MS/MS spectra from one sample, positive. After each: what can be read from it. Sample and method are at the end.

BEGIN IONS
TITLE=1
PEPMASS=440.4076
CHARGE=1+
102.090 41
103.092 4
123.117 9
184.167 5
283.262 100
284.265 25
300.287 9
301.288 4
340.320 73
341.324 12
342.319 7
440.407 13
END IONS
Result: C27H54NO3+; most likely C27H53NO3 as [M+H]+. No structure assigned. Likely class: Fatty Acyls. Estimated probability 0.94. Elutes at 360 s.
Assigned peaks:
m/z 102.090 C5H12NO+
m/z 123.117 C9H15+
m/z 283.262 C18H35O2+
m/z 300.287 C18H38NO2+
m/z 340.320 C21H42NO2+
m/z 440.407 C27H54NO3+ precursor
Ranked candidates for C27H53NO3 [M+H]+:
CCCCCCCCCCCCCCCC(=O)OCCN1C(C)(C)CC(O)CC1(C)C (in silico), p=0.21
not listed, p=0.79

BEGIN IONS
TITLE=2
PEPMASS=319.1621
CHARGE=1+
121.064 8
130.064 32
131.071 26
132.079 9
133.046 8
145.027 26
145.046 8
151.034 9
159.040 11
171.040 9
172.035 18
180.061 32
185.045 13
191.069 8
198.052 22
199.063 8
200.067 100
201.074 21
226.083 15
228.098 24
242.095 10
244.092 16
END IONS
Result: Fluvoxamine, COCCCCC(=NOCCN)c1ccc(C(F)(F)F)cc1; C15H21F3N2O2, [M+H]+. No standard was run. Likely class: Benzene and substituted derivatives. Estimated probability 0.98. Elutes at 253 s.
Assigned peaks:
m/z 130.064 C9H8N+
m/z 132.079 C9H10N+
m/z 159.040 C8H6F3+
m/z 171.040 C9H6F3+
m/z 172.035 C8H5F3N+
m/z 180.061 C7H9F3NO+
m/z 191.069 C9H10F3O+
m/z 200.067 C10H9F3N+
m/z 226.083 C12H11F3N+ (loss of C3H11NO2)
m/z 228.098 C12H13F3N+ (loss of C3H9NO2)
m/z 242.095 C12H14F2NO2+ (loss of C3H8FN)
m/z 244.092 C12H13F3NO+ (loss of C3H9NO)
Ranked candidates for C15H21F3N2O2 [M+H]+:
Fluvoxamine, COCCCCC(=NOCCN)c1ccc(C(F)(F)F)cc1, p=0.98
not listed, p=0.02

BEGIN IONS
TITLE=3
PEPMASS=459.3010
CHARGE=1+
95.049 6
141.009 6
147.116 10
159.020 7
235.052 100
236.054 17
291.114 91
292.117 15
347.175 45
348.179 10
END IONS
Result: C28H44O3P+; most likely C28H43O3P as [M+H]+. No structure assigned. Likely class: Benzene and substituted derivatives. Estimated probability 0.90. Elutes at 487 s.
Assigned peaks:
m/z 147.116 C11H15+
m/z 159.020 C6H8O3P+
m/z 291.114 C16H20O3P+
m/z 347.175 C20H28O3P+
Ranked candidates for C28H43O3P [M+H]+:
bis(2,4-ditert-butylphenyl) hydrogen phosphite, CC(C)(C)c1ccc(OP(O)Oc2ccc(C(C)(C)C)cc2C(C)(C)C)c(C(C)(C)C)c1, p=0.49
bis(3,5-ditert-butylphenyl) hydrogen phosphite, CC(C)(C)c1cc(OP(O)Oc2cc(C(C)(C)C)cc(C(C)(C)C)c2)cc(C(C)(C)C)c1, p=0.03
bis(3,4-ditert-butylphenyl) hydrogen phosphite, CC(C)(C)c1ccc(OP(O)Oc2ccc(C(C)(C)C)c(C(C)(C)C)c2)cc1C(C)(C)C, p=0.03
not listed, p=0.45

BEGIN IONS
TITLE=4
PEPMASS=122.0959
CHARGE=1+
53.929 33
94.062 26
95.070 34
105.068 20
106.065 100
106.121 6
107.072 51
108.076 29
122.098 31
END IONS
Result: C8H12N+; most likely C8H11N as [M+H]+. No structure assigned. Estimated probability 0.99. Elutes at 528 s.
Assigned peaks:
m/z 105.068 C8H9+ (loss of NH3)
m/z 106.065 C7H8N+ (loss of CH4)
m/z 122.098 C8H12N+ precursor
Ranked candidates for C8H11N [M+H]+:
N,N-Dimethylaniline, CN(C)c1ccccc1, p=0.37
5-Ethyl-2-methylpyridine, CCc1ccc(C)nc1, p=0.04
3,5-Xylidine, Cc1cc(C)cc(N)c1, p=0.03
not listed, p=0.56

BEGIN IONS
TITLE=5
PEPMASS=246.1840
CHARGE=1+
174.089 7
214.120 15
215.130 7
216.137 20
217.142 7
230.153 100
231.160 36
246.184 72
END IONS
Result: C16H24NO+; most likely C16H23NO as [M+H]+. No structure assigned. Estimated probability 0.91. Elutes at 389 s.
Assigned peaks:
m/z 174.089 C11H12NO+ (loss of C5H12)
m/z 216.137 C14H18NO+ (loss of C2H6)
m/z 230.153 C15H20NO+ (loss of CH4)
m/z 246.184 C16H24NO+ precursor
Ranked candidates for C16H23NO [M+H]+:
5,7-ditert-butyl-2-methyl-1,3-benzoxazole, Cc1nc2cc(C(C)(C)C)cc(C(C)(C)C)c2o1, p=0.33
6,8-ditert-butyl-2H-pyrano[2,3-c]pyridine, CC(C)(C)c1cc2c(c(C(C)(C)C)n1)OCC=C2, p=0.04
not listed, p=0.63

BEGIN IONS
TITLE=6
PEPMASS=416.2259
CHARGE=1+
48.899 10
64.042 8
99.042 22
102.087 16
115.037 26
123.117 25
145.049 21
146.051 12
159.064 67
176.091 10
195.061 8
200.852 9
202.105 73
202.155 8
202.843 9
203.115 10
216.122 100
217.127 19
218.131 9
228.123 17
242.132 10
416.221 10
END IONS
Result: C20H34NO8+; most likely C20H33NO8 as [M+H]+. No structure assigned. Estimated probability 0.95. Elutes at 191 s.
Assigned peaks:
m/z 115.037 C5H7O3+
m/z 123.117 C9H15+
m/z 145.049 C6H9O4+
m/z 159.064 C7H11O4+
m/z 176.091 C7H14NO4+
m/z 202.105 C9H16NO4+
m/z 216.122 C10H18NO4+
m/z 228.123 C11H18NO4+
Ranked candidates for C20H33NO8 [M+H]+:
COC(=O)CCC(=O)OCCN1C(C)(C)CC(OC(=O)CCC(=O)O)CC1(C)C (in silico), p=0.17
not listed, p=0.83

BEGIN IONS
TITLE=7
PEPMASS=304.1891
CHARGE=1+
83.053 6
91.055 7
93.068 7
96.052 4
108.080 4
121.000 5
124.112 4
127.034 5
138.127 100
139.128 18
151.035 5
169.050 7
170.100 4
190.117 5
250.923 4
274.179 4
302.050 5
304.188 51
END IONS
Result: The ion is C18H26NO3+. Likely class: Tropane alkaloids. Estimated probability 0.92. Elutes at 180 s.
Assigned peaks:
m/z 91.055 C7H7+
m/z 93.068 C7H9+
m/z 108.080 C7H10N+
m/z 124.112 C8H14N+
m/z 138.127 C9H16N+
m/z 274.179 C17H24NO2+ (loss of CH2O)
m/z 304.188 C18H26NO3+ precursor

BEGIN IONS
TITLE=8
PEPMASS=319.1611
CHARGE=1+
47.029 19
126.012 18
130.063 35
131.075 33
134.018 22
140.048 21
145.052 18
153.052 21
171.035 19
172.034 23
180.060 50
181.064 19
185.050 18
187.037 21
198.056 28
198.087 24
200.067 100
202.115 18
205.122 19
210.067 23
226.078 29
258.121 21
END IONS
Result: Fluvoxamine, COCCCCC(=NOCCN)c1ccc(C(F)(F)F)cc1; C15H21F3N2O2, [M+H]+. No standard was run. Estimated probability 0.99. Elutes at 234 s.
Assigned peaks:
m/z 47.029 C2H4F+
m/z 130.063 C9H8N+
m/z 140.048 C10H6N+
m/z 185.050 C8H7F2N2O+
m/z 187.037 C9H6F3O+
m/z 200.067 C10H9F3N+
Ranked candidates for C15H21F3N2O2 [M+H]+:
Fluvoxamine, COCCCCC(=NOCCN)c1ccc(C(F)(F)F)cc1, p=0.99
not listed, p=0.01

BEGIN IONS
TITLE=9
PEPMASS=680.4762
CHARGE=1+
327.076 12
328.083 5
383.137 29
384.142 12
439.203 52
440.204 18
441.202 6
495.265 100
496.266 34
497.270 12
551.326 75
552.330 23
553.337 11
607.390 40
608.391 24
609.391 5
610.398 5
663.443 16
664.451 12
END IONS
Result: The ion is C42H67NO4P+. Likely class: Organic phosphoric acids and derivatives. Estimated probability 0.94. Elutes at 487 s.
Assigned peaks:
m/z 383.137 C22H24O4P+
m/z 439.203 C26H32O4P+
m/z 495.265 C30H40O4P+
m/z 551.326 C34H48O4P+
m/z 553.337 C34H50O4P+
m/z 607.390 C38H56O4P+ (loss of C4H11N)
m/z 608.391 C37H55NO4P+ (loss of C5H12)
m/z 610.398 C37H57NO4P+ (loss of C5H10)
m/z 664.451 C41H63NO4P+ (loss of CH4)

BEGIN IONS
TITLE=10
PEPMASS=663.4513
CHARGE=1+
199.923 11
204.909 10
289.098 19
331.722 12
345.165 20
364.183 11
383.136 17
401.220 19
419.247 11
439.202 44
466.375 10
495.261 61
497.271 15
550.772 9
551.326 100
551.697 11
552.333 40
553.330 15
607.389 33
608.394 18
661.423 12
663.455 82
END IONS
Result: The ion is C42H64O4P+. Estimated probability 0.96. Elutes at 447 s.
Assigned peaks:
m/z 345.165 C27H21+
m/z 383.136 C22H24O4P+
m/z 401.220 C24H34O3P+
m/z 439.202 C26H32O4P+
m/z 495.261 C30H40O4P+
m/z 551.326 C34H48O4P+
m/z 607.389 C38H56O4P+ (loss of C4H8)
m/z 663.455 C42H64O4P+ precursor
Ranked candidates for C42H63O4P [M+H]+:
Tris(2,4-di-tert-butylphenyl)phosphate, CC(C)(C)c1ccc(OP(=O)(Oc2ccc(C(C)(C)C)cc2C(C)(C)C)Oc2ccc(C(C)(C)C)cc2C(C)(C)C)c(C(C)(C)C)c1, p=0.43
tris(2,6-ditert-butylphenyl) phosphate, CC(C)(C)c1cccc(C(C)(C)C)c1OP(=O)(Oc1c(C(C)(C)C)cccc1C(C)(C)C)Oc1c(C(C)(C)C)cccc1C(C)(C)C, p=0.07
tris(2,5-ditert-butylphenyl) phosphate, CC(C)(C)c1ccc(C(C)(C)C)c(OP(=O)(Oc2cc(C(C)(C)C)ccc2C(C)(C)C)Oc2cc(C(C)(C)C)ccc2C(C)(C)C)c1, p=0.03
not listed, p=0.47

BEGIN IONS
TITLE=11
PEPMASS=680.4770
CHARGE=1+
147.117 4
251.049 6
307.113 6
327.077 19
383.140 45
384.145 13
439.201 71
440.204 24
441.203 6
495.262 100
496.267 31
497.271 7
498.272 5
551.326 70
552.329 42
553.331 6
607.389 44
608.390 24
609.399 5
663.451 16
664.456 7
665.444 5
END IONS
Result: The ion is C42H67NO4P+. Likely class: Organic phosphoric acids and derivatives. Estimated probability 0.94. Elutes at 491 s.
Assigned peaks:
m/z 147.117 C11H15+
m/z 307.113 C23H15O+
m/z 383.140 C22H24O4P+
m/z 439.201 C26H32O4P+
m/z 495.262 C30H40O4P+
m/z 551.326 C34H48O4P+
m/z 552.329 C33H47NO4P+
m/z 607.389 C38H56O4P+ (loss of C4H11N)
m/z 608.390 C37H55NO4P+ (loss of C5H12)
m/z 609.399 C38H58O4P+ (loss of C4H9N)
m/z 663.451 C42H64O4P+ (loss of NH3)

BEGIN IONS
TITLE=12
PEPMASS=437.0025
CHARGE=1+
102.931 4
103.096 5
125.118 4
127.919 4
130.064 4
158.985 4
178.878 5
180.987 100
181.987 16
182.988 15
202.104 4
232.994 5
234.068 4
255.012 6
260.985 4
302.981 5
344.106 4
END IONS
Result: Sertaconazole, Clc1ccc(C(Cn2ccnc2)OCc2csc3c(Cl)cccc23)c(Cl)c1; C20H15Cl3N2OS, [M+H]+. No standard was run. Likely class: Benzothiophenes. Estimated probability 1.00. Elutes at 301 s.
Assigned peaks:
m/z 130.064 C9H8N+
m/z 180.987 C9H6ClS+ (piece *Cc1csc2c(Cl)cccc12)
m/z 234.068 C13H13ClNO+
Ranked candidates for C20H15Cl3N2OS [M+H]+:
Sertaconazole, Clc1ccc(C(Cn2ccnc2)OCc2csc3c(Cl)cccc23)c(Cl)c1, p=1.00
not listed, p=0.00

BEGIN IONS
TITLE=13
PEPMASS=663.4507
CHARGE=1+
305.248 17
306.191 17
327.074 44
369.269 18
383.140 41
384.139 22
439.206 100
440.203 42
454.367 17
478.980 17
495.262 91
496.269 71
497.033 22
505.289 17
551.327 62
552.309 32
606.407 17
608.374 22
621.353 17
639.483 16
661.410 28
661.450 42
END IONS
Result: The ion is C42H64O4P+. Estimated probability 0.96. Elutes at 510 s.
Assigned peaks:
m/z 327.074 C18H16O4P+
m/z 383.140 C22H24O4P+
m/z 439.206 C26H32O4P+
m/z 495.262 C30H40O4P+
m/z 505.289 C32H42O3P+
m/z 551.327 C34H48O4P+
Ranked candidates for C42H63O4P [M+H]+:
Tris(2,4-di-tert-butylphenyl)phosphate, CC(C)(C)c1ccc(OP(=O)(Oc2ccc(C(C)(C)C)cc2C(C)(C)C)Oc2ccc(C(C)(C)C)cc2C(C)(C)C)c(C(C)(C)C)c1, p=0.43
not listed, p=0.57

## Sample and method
Mass spectrometer: maXis
Extract: methanol
Dose: 10 µM
Run type: standard
Data set: NIH Pharmacologically Active Library
